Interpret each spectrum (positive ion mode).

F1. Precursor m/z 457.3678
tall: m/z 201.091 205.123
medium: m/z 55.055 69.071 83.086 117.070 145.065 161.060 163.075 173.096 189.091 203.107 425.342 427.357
Ion formula C30H49O3+; adduct and structure open. Confidence 0.98. Energy setting: 27.5.
Fragment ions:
- 55.055 = C4H7+
- 69.071 = C5H9+
- 83.086 = C6H11+
- 117.070 = C9H9+
- 145.065 = C10H9O+
- 161.060 = C10H9O2+
- 163.075 = C10H11O2+
- 173.096 = C12H13O+
- 189.091 = C12H13O2+
- 201.091 = C13H13O2+
- 203.107 = C13H15O2+
- 205.123 = C13H17O2+
- 425.342 = C29H45O2+
- 427.357 = C29H47O2+

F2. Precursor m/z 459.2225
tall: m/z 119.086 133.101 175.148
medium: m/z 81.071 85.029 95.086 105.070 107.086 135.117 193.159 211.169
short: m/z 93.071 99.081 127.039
Ion formula C22H35O10+; adduct and structure open. Confidence 0.99. Energy setting: 27.5.
Fragment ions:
- 81.071 = C6H9+
- 85.029 = C4H5O2+
- 93.071 = C7H9+
- 95.086 = C7H11+
- 99.081 = C6H11O+
- 105.070 = C8H9+
- 107.086 = C8H11+
- 119.086 = C9H11+
- 127.039 = C6H7O3+
- 133.101 = C10H13+
- 135.117 = C10H15+
- 175.148 = C13H19+
- 193.159 = C13H21O+
- 211.169 = C13H23O2+

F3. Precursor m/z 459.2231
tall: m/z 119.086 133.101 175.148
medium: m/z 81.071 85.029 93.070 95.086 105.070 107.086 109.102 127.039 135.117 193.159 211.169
Ion formula C22H35O10+; adduct and structure open. Confidence 0.99. Energy setting: 27.5.
Fragment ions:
- 81.071 = C6H9+
- 85.029 = C4H5O2+
- 93.070 = C7H9+
- 95.086 = C7H11+
- 105.070 = C8H9+
- 107.086 = C8H11+
- 109.102 = C8H13+
- 119.086 = C9H11+
- 127.039 = C6H7O3+
- 133.101 = C10H13+
- 135.117 = C10H15+
- 175.148 = C13H19+
- 193.159 = C13H21O+
- 211.169 = C13H23O2+

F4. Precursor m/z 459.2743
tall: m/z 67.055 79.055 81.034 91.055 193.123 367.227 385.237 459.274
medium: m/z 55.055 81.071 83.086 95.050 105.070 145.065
Ion formula C27H39O6+; adduct and structure open. Confidence 0.96. Energy setting: 27.5.
Fragment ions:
- 55.055 = C4H7+
- 67.055 = C5H7+
- 79.055 = C6H7+
- 81.034 = C5H5O+
- 81.071 = C6H9+
- 83.086 = C6H11+
- 91.055 = C7H7+
- 95.050 = C6H7O+
- 105.070 = C8H9+
- 145.065 = C10H9O+
- 193.123 = C12H17O2+
- 367.227 = C24H31O3+
- 385.237 = C24H33O4+
- 459.274 = precursor

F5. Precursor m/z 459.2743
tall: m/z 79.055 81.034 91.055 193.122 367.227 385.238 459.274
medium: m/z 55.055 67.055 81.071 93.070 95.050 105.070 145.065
Ion formula C27H39O6+; adduct and structure open. Confidence 0.96. Energy setting: 27.5.
Fragment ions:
- 55.055 = C4H7+
- 67.055 = C5H7+
- 79.055 = C6H7+
- 81.034 = C5H5O+
- 81.071 = C6H9+
- 91.055 = C7H7+
- 93.070 = C7H9+
- 95.050 = C6H7O+
- 105.070 = C8H9+
- 145.065 = C10H9O+
- 193.122 = C12H17O2+
- 367.227 = C24H31O3+
- 385.238 = C24H33O4+
- 459.274 = precursor

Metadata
Source given for the study: Toxicodendron succedaneum
MS platform: Q Exactive
Title: Reference metabolome of Toxicodendron succedaneum, several tissues, redundant spectra removed
